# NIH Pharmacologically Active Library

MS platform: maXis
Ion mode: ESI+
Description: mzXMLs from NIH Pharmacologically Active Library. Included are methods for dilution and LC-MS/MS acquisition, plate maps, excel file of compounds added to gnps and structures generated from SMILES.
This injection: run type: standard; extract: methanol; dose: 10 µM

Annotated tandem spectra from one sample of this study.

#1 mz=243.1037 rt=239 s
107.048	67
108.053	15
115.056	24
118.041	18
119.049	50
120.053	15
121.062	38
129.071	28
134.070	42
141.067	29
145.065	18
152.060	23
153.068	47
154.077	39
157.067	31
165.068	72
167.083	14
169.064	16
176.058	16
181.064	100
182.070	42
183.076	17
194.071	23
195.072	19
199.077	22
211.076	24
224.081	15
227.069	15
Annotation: Ion formula C15H15O3+; adduct and structure open.
Possible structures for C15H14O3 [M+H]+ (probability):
10% Pinostilbene, COc1cc(O)cc(C=Cc2ccc(O)cc2)c1
6% 3-[(E)-2-(3-hydroxyphenyl)ethenyl]-5-methoxyphenol, COc1cc(O)cc(C=Cc2cccc(O)c2)c1
3% 4-[(E)-2-(4-methoxyphenyl)ethenyl]benzene-1,2-diol, COc1ccc(C=Cc2ccc(O)c(O)c2)cc1
81% other

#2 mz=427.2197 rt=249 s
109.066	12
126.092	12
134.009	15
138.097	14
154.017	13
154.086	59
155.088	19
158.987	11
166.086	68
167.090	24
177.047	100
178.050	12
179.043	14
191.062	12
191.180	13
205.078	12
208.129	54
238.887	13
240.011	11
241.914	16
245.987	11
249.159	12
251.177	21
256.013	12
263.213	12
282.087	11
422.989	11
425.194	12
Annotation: [M+H]+ of C23H30N4O2S: Perospirone, O=C1C2CCCCC2C(=O)N1CCCCN1CCN(c2nsc3ccccc23)CC1. Likely class: Diazinanes.
Possible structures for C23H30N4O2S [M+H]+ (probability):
100% Perospirone, O=C1C2CCCCC2C(=O)N1CCCCN1CCN(c2nsc3ccccc23)CC1
0% other

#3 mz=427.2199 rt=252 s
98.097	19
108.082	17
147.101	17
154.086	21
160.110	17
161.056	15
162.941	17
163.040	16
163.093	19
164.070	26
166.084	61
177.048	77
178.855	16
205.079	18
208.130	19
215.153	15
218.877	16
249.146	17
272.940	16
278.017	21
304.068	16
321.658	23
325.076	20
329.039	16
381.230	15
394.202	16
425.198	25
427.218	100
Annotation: [M+H]+ of C23H30N4O2S: Perospirone, O=C1C2CCCCC2C(=O)N1CCCCN1CCN(c2nsc3ccccc23)CC1. Likely class: Diazinanes.
Possible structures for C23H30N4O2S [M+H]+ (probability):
100% Perospirone, O=C1C2CCCCC2C(=O)N1CCCCN1CCN(c2nsc3ccccc23)CC1
0% other
